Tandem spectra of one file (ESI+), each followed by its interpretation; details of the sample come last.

{"Spectrum": "F1", "ParentMz": 888.8361, "PrecursorCharge": "1+", "peaks": [[537.522,338],[561.514,120],[563.538,577,"C37H71O3+"],[565.556,813,"C37H73O3+"],[573.491,215],[575.505,334],[587.538,630,"C39H71O3+"],[589.552,9216,"C39H73O3+"],[591.570,10000,"C39H75O3+"],[601.519,2699],[603.534,1563,"C39H71O4+"],[605.543,105],[615.571,1625,"C41H75O3+"],[617.588,793,"C41H77O3+"],[629.548,191],[787.597,157],[853.802,135],[871.810,2666,"C57H107O5+ (loss of NH3)"]]}
Call: Tentative composition C57H110NO5+. Observed at 658 s.

{"Spectrum": "F2", "ParentMz": 1153.0012, "PrecursorCharge": "1+", "peaks": [[573.485,343],[575.504,974],[577.519,712],[599.502,564],[601.517,942],[603.533,761],[625.520,176],[831.741,293,"C53H99O6+"],[853.725,2615,"C55H97O6+"],[855.743,1131,"C55H99O6+"],[857.761,265,"C55H101O6+"],[879.737,1941,"C56H97NO6+•"],[881.754,410,"C56H99NO6+•"],[985.751,184],[1087.805,194],[1117.856,139],[1135.979,911,"C73H131O8+ (loss of NH3)"],[1153.008,10000,"precursor"]]}
Call: Composition C73H134NO8+; not identified further. Confidence 0.98. Observed at 659 s.

{"Spectrum": "F3", "ParentMz": 864.8370, "PrecursorCharge": "1+", "peaks": [[537.522,153],[549.487,243],[563.540,2231,"C37H71O3+"],[565.555,10000,"C37H73O3+"],[577.519,2258],[579.535,471,"C37H71O4+"],[591.570,9976,"C39H75O3+"],[593.584,599,"C39H77O3+"],[605.550,448],[619.599,531,"C41H79O3+"],[847.810,1780,"C55H107O5+ (loss of NH3)"],[864.833,4668,"precursor"]]}
Call: Tentative composition C55H110NO5+. Observed at 667 s.

{"Spectrum": "F4", "ParentMz": 976.8307, "PrecursorCharge": "1+", "peaks": [[293.226,114],[311.237,199,"C22H31O+"],[339.290,153,"C21H39O3+"],[367.320,94],[603.534,312,"C39H71O4+"],[627.536,189,"C41H71O4+"],[629.548,949,"C41H73O4+"],[631.565,3552,"C41H75O4+"],[649.518,988,"C43H69O4+"],[651.534,151,"C43H71O4+"],[653.550,104],[655.565,442,"C43H75O4+"],[675.533,197,"C45H71O4+"],[677.549,1115,"C45H73O4+"],[679.567,150,"C45H75O4+"],[941.793,87],[959.804,1032,"C63H107O6+ (loss of NH3)"],[976.830,10000,"precursor"]]}
Call: [M+NH4]+ of TG 60:8, C63H106O6 (rule-based lipid annotation). Sum composition; the individual chains are not resolved. Observed at 628 s.

{"Spectrum": "F5", "ParentMz": 928.8341, "PrecursorCharge": "1+", "peaks": [[289.252,786,"C20H33O+"],[317.284,394,"C22H37O+"],[339.290,725,"C21H39O3+"],[341.305,315],[577.516,3359,"C37H69O4+"],[579.532,461,"C37H71O4+"],[599.502,469,"C39H67O4+"],[601.516,3711,"C39H69O4+"],[603.531,4829,"C39H71O4+"],[605.546,5034],[627.531,4990,"C41H71O4+"],[629.546,8433],[631.563,3911,"C41H75O4+"],[633.580,326],[655.562,3406,"C43H75O4+"],[893.790,1002,"C59H105O5+ (loss of H2O + NH3)"],[911.800,5000],[928.825,10000,"precursor"]]}
Call: Level 4: C59H110NO6+. Observed at 640 s.

{"Spectrum": "F6", "ParentMz": 978.8511, "PrecursorCharge": "1+", "peaks": [[293.227,135],[311.236,292,"C22H31O+"],[313.252,148],[341.305,119],[603.534,325,"C39H71O4+"],[605.545,211],[623.501,334,"C41H67O4+"],[627.531,134],[631.564,1760,"C41H75O4+"],[633.579,3857,"C41H77O4+"],[649.517,369,"C43H69O4+"],[651.534,811,"C43H71O4+"],[657.579,325,"C43H77O4+"],[677.549,729,"C45H73O4+"],[679.562,895,"C45H75O4+"],[705.577,424,"C47H77O4+"],[961.817,1172,"C63H109O6+ (loss of NH3)"],[978.842,10000,"precursor"]]}
Call: Lipid: TG 60:7 (C63H108O6, [M+NH4]+). Only the total of carbons and double bonds is known. Observed at 641 s.

{"Spectrum": "F7", "ParentMz": 914.8167, "PrecursorCharge": "1+", "peaks": [[264.269,167,"C18H34N+"],[577.518,101],[587.503,192,"C38H67O4+"],[589.517,381,"C38H69O4+"],[591.530,356],[599.504,143,"C39H67O4+"],[601.517,2332,"C39H69O4+"],[603.534,586,"C39H71O4+"],[613.521,100],[615.532,3494,"C40H71O4+"],[617.549,2235,"C40H73O4+"],[627.531,370,"C41H71O4+"],[629.549,472,"C41H73O4+"],[641.542,140],[879.779,116],[896.880,773],[897.787,889,"C58H105O6+ (loss of NH3)"],[914.814,10000,"precursor"]]}
Call: Lipid: TG 55:4 (C58H104O6, [M+NH4]+). Only the total of carbons and double bonds is known. Observed at 629 s.

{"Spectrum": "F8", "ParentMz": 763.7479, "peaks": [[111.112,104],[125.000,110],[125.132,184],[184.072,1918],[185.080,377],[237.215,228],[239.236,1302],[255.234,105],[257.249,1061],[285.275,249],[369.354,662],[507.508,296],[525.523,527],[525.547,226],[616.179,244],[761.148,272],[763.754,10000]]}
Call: No annotation. Observed at 652 s.

{"Spectrum": "F9", "ParentMz": 954.8486, "PrecursorCharge": "1+", "peaks": [[315.268,259,"C22H35O+"],[317.285,103],[339.290,222,"C21H39O3+"],[341.304,115],[577.514,471],[603.534,1254,"C39H71O4+"],[605.549,1997,"C39H73O4+"],[627.532,745,"C41H71O4+"],[629.547,265,"C41H73O4+"],[631.565,1455,"C41H75O4+"],[633.578,525,"C41H77O4+"],[653.548,1910,"C43H73O4+"],[655.564,3225,"C43H75O4+"],[657.580,280,"C43H77O4+"],[681.579,527,"C45H77O4+"],[919.806,283,"C61H107O5+ (loss of H2O + NH3)"],[937.820,2483,"C61H109O6+ (loss of NH3)"],[954.843,10000,"precursor"]]}
Call: Level 3: TG 58:5 | C61H108O6 | [M+NH4]+. Observed at 643 s.

{"Spectrum": "F10", "ParentMz": 1006.8861, "PrecursorCharge": "1+", "peaks": [[339.290,131,"C21H39O3+"],[341.286,136,"C24H37O+"],[577.515,122],[603.533,736,"C39H71O4+"],[605.550,251,"C39H73O4+"],[629.550,171,"C41H73O4+"],[631.567,830,"C41H75O4+"],[657.584,124,"C43H77O4+"],[659.600,99,"C43H79O4+"],[679.562,451,"C45H75O4+"],[681.580,66,"C45H77O4+"],[705.591,137],[707.595,1595,"C47H79O4+"],[709.606,203],[733.616,153,"C49H81O4+"],[971.847,90,"C65H111O5+ (loss of H2O + NH3)"],[989.847,1592,"C65H113O6+ (loss of NH3)"],[1006.878,10000,"precursor"]]}
Call: Tentative composition C65H116NO6+. Observed at 646 s.

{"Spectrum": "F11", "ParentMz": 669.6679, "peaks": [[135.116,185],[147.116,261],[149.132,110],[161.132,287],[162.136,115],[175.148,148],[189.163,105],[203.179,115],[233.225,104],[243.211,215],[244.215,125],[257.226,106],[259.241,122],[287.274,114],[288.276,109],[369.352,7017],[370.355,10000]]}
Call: Not annotated. Observed at 655 s.

{"Spectrum": "F12", "ParentMz": 944.8604, "PrecursorCharge": "1+", "peaks": [[575.503,261,"C37H67O4+"],[589.520,348,"C38H69O4+"],[601.518,1378,"C39H69O4+"],[603.534,1305,"C39H71O4+"],[615.536,172],[617.549,1560,"C40H73O4+"],[619.566,498,"C40H75O4+"],[629.550,697,"C41H73O4+"],[631.566,1302,"C41H75O4+"],[643.565,295,"C42H75O4+"],[645.581,4495,"C42H77O4+"],[647.597,1718,"C42H79O4+"],[657.581,293,"C43H77O4+"],[659.598,311,"C43H79O4+"],[671.597,228,"C44H79O4+"],[857.737,630],[927.836,600,"C60H111O6+ (loss of NH3)"],[944.862,10000,"precursor"]]}
Call: [M+NH4]+ of TG 57:3, C60H110O6 (rule-based lipid annotation). Sum composition; the individual chains are not resolved. Observed at 655 s.

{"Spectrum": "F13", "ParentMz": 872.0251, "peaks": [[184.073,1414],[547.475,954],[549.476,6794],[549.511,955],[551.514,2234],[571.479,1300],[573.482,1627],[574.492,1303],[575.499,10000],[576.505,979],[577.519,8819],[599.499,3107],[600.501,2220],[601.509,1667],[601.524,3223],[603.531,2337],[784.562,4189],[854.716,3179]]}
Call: Not annotated. Observed at 620 s.

{"Spectrum": "F14", "ParentMz": 984.8928, "PrecursorCharge": "1+", "peaks": [[599.503,837,"C39H67O4+"],[601.518,1207,"C39H69O4+"],[603.535,234,"C39H71O4+"],[605.548,222,"C39H73O4+"],[627.534,576,"C41H71O4+"],[629.550,508,"C41H73O4+"],[631.566,134,"C41H75O4+"],[633.580,556,"C41H77O4+"],[655.565,421,"C43H75O4+"],[657.581,421,"C43H77O4+"],[659.598,463,"C43H79O4+"],[661.611,790,"C43H81O4+"],[683.596,594,"C45H79O4+"],[685.612,2384,"C45H81O4+"],[687.628,2351,"C45H83O4+"],[949.854,258,"C63H113O5+ (loss of H2O + NH3)"],[967.867,1458,"C63H115O6+ (loss of NH3)"],[984.892,10000,"precursor"]]}
Call: Level 3: TG 60:4 | C63H114O6 | [M+NH4]+. Observed at 666 s.

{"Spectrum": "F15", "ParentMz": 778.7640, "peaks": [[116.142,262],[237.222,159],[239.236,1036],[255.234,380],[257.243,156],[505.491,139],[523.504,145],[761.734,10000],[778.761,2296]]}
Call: No annotation. Observed at 639 s.

{"Spectrum": "F16", "ParentMz": 746.6782, "PrecursorCharge": "1+", "peaks": [[135.117,156],[147.117,140],[161.133,215],[175.149,109],[184.073,464],[189.163,121],[203.179,137],[243.208,190],[259.241,107],[369.352,10000,"C27H45+"],[605.550,878],[729.645,168],[746.680,4636,"precursor"]]}
Call: Fragments are those of a cholesteryl ester. Mass fits CE 24:4, C51H84O2, as [M+NH4]+. Observed at 665 s.

{"Spectrum": "F17", "ParentMz": 920.8605, "PrecursorCharge": "1+", "peaks": [[88.114,109],[549.489,217,"C35H65O4+"],[563.501,104],[575.503,204],[577.518,1779,"C37H69O4+"],[591.531,823,"C38H71O4+"],[593.547,137,"C38H73O4+"],[605.550,1141,"C39H73O4+"],[607.564,184,"C39H75O4+"],[619.564,1439,"C40H75O4+"],[621.581,2786,"C40H77O4+"],[633.583,739,"C41H77O4+"],[647.596,2306,"C42H79O4+"],[649.615,142,"C42H81O4+"],[675.631,116,"C44H83O4+"],[885.850,132],[903.834,117,"C58H111O6+ (loss of NH3)"],[920.861,10000,"precursor"]]}
Call: Level 3: TG 55:1 | C58H110O6 | [M+NH4]+. Observed at 668 s.

{"Spectrum": "F18", "ParentMz": 956.8625, "PrecursorCharge": "1+", "peaks": [[317.284,242,"C22H37O+"],[599.502,298,"C39H67O4+"],[601.519,938,"C39H69O4+"],[603.532,539,"C39H71O4+"],[605.550,2345,"C39H73O4+"],[607.565,260,"C39H75O4+"],[627.534,909,"C41H71O4+"],[629.550,1782,"C41H73O4+"],[631.566,1234,"C41H75O4+"],[633.582,1379,"C41H77O4+"],[655.566,2625,"C43H75O4+"],[657.581,3870,"C43H77O4+"],[659.596,1407,"C43H79O4+"],[661.612,179,"C43H81O4+"],[683.596,420,"C45H79O4+"],[921.828,431,"C61H109O5+ (loss of H2O + NH3)"],[939.837,2322,"C61H111O6+ (loss of NH3)"],[956.861,10000,"precursor"]]}
Call: Level 3: TG 58:4 | C61H110O6 | [M+NH4]+. Only the total of carbons and double bonds is known. Observed at 653 s.

{"Spectrum": "F19", "ParentMz": 972.8896, "PrecursorCharge": "1+", "peaks": [[88.113,311],[573.485,103],[601.517,2195,"C39H69O4+"],[603.535,438,"C39H71O4+"],[629.547,116,"C41H73O4+"],[631.572,64],[645.580,95],[647.596,109],[659.593,89],[671.594,85],[673.612,2761,"C44H81O4+"],[675.627,2220,"C44H83O4+"],[687.625,76],[699.627,64],[701.639,124],[937.852,80],[955.864,427,"C62H115O6+ (loss of NH3)"],[972.891,10000,"precursor"]]}
Call: Composition C62H118NO6+; not identified further. Likely class: Glycerolipids. Confidence 1.00. Observed at 671 s.

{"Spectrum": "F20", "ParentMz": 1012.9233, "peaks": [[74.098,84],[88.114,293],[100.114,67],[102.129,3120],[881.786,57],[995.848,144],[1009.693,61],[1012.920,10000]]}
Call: Unassigned. Observed at 641 s.

{"Spectrum": "F21", "ParentMz": 998.8113, "PrecursorCharge": "1+", "peaks": [[116.144,114,"C7H18N+"],[173.134,50],[311.236,79,"C22H31O+"],[313.257,109],[339.286,100],[623.504,369,"C41H67O4+"],[625.510,77],[649.510,85],[651.532,1494,"C43H71O4+"],[653.549,1372,"C43H73O4+"],[677.548,195,"C45H73O4+"],[697.519,92,"C47H69O4+"],[699.528,152,"C46H69NO4+•"],[725.547,250,"C49H73O4+"],[981.786,444,"C65H105O6+ (loss of NH3)"],[998.812,10000,"precursor"]]}
Call: Level 3: TG 62:11 | C65H104O6 | [M+NH4]+. Only the total of carbons and double bonds is known. Observed at 616 s.

{"Spectrum": "F22", "ParentMz": 948.7970, "PrecursorCharge": "1+", "peaks": [[88.113,768],[311.239,161],[339.287,166,"C21H39O3+"],[369.354,146,"C27H45+"],[577.514,176],[601.520,629,"C39H69O4+"],[602.522,121],[603.533,2888,"C39H71O4+"],[619.558,125],[627.536,154,"C41H71O4+"],[647.506,161,"C43H67O4+"],[647.606,126],[648.592,242,"C41H78NO4+"],[649.520,1190,"C43H69O4+"],[649.596,286,"C45H77O2+"],[651.535,233,"C43H71O4+"],[931.773,540,"C61H103O6+ (loss of NH3)"],[948.802,10000,"precursor"]]}
Call: Composition C61H106NO6+; not identified further. Likely class: Glycerolipids. Confidence 1.00. Observed at 655 s.

{"Spectrum": "F23", "ParentMz": 1008.8908, "PrecursorCharge": "1+", "peaks": [[605.547,194,"C39H73O4+"],[625.520,365,"C41H69O4+"],[631.564,157,"C41H75O4+"],[633.581,500,"C41H77O4+"],[651.528,124],[653.554,150,"C43H73O4+"],[659.598,253,"C43H79O4+"],[661.611,186,"C43H81O4+"],[679.566,237,"C45H75O4+"],[681.580,221,"C45H77O4+"],[685.614,148,"C45H81O4+"],[687.628,1110,"C45H83O4+"],[707.592,257],[709.612,850,"C47H81O4+"],[711.623,91],[735.628,132,"C49H83O4+"],[991.865,1305,"C65H115O6+ (loss of NH3)"],[1008.893,10000,"precursor"]]}
Call: [M+NH4]+ of TG 62:6, C65H114O6 (rule-based lipid annotation). Only the total of carbons and double bonds is known. Observed at 659 s.

{"Spectrum": "F24", "ParentMz": 862.8144, "PrecursorCharge": "1+", "peaks": [[537.520,200],[561.526,668,"C37H69O3+"],[563.536,6670,"C37H71O3+"],[565.553,5889],[575.507,1069],[577.519,1332],[589.553,7681,"C39H73O3+"],[591.568,821,"C39H75O3+"],[603.535,1033],[617.579,123],[619.603,118],[761.590,342],[845.793,1421],[862.811,10000]]}
Call: Lipid TG O-52:2 (C55H104O5, [M+NH4]+), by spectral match. Observed at 657 s.

{"Spectrum": "F25", "ParentMz": 912.8365, "PrecursorCharge": "1+", "peaks": [[313.256,410],[315.268,532,"C22H35O+"],[537.522,669,"C35H69O3+"],[563.537,10000,"C37H71O3+"],[565.554,4978,"C37H73O3+"],[589.553,1080,"C39H73O3+"],[591.570,1739,"C39H75O3+"],[611.537,1434,"C41H71O3+"],[613.552,4047,"C41H73O3+"],[615.567,569,"C41H75O3+"],[625.517,877],[626.523,400],[627.529,1365],[629.545,534],[639.569,3743,"C43H75O3+"],[653.549,1860],[655.561,397],[895.807,8187,"C59H107O5+ (loss of NH3)"]]}
Call: Likely formula C59H106O5 ([M+NH4]+, ion C59H110NO5+). Confidence 0.98. Observed at 651 s.

{"Spectrum": "F26", "ParentMz": 880.8279, "PrecursorCharge": "1+", "peaks": [[239.237,118],[267.269,120],[551.503,2017,"C35H67O4+"],[578.523,232],[579.534,10000,"C37H71O4+"],[580.538,199],[581.534,202],[593.548,118],[606.550,227],[607.565,8574,"C39H75O4+"],[880.829,8594,"precursor"]]}
Call: triacylglycerol; TG 52:0; C55H106O6; [M+NH4]+. Only the total of carbons and double bonds is known. Observed at 657 s.

{"Spectrum": "F27", "ParentMz": 946.8762, "PrecursorCharge": "1+", "peaks": [[88.114,393],[575.502,1143,"C37H67O4+"],[577.519,372,"C37H69O4+"],[589.519,244,"C38H69O4+"],[591.534,222,"C38H71O4+"],[603.534,2505,"C39H71O4+"],[617.550,376,"C40H73O4+"],[619.567,456,"C40H75O4+"],[631.567,437,"C41H75O4+"],[633.579,421,"C41H77O4+"],[645.579,413,"C42H77O4+"],[647.596,5054,"C42H79O4+"],[649.610,811,"C42H81O4+"],[659.596,246,"C43H79O4+"],[673.613,1061,"C44H81O4+"],[675.628,613,"C44H83O4+"],[929.850,269,"C60H113O6+ (loss of NH3)"],[946.875,10000,"precursor"]]}
Call: Level 3: TG 57:2 | C60H112O6 | [M+NH4]+. Observed at 668 s.

{"Spectrum": "F28", "ParentMz": 836.8044, "PrecursorCharge": "1+", "peaks": [[184.072,190],[537.522,4551,"C35H69O3+"],[549.487,216],[551.506,864,"C35H67O4+"],[563.539,10000,"C37H71O3+"],[565.555,831,"C37H73O3+"],[577.519,1071],[591.573,333],[819.779,1217,"C53H103O5+ (loss of NH3)"],[834.111,107],[836.802,4209,"precursor"]]}
Call: Tentative composition C53H106NO5+. Observed at 655 s.

{"Spectrum": "F29", "ParentMz": 982.8784, "PrecursorCharge": "1+", "peaks": [[599.499,150],[603.534,305,"C39H71O4+"],[605.550,894,"C39H73O4+"],[627.532,392,"C41H71O4+"],[631.566,772,"C41H75O4+"],[633.580,1099,"C41H77O4+"],[653.550,679,"C43H73O4+"],[655.565,806,"C43H75O4+"],[657.579,186,"C43H77O4+"],[659.596,814,"C43H79O4+"],[681.581,1077,"C45H77O4+"],[683.596,2018,"C45H79O4+"],[685.614,388,"C45H81O4+"],[687.625,150,"C45H83O4+"],[709.613,214,"C47H81O4+"],[947.839,307,"C63H111O5+ (loss of H2O + NH3)"],[965.853,2269,"C63H113O6+ (loss of NH3)"],[982.876,10000,"precursor"]]}
Call: triacylglycerol; TG 60:5; C63H112O6; [M+NH4]+. Observed at 655 s.

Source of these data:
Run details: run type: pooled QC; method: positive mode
Title: Metabolomics Workbench ST000674 - GNPS - Bmal1-ethanol based diet and liver injury
Tags: Metabolomics Workbench, ST000674, MS analysis
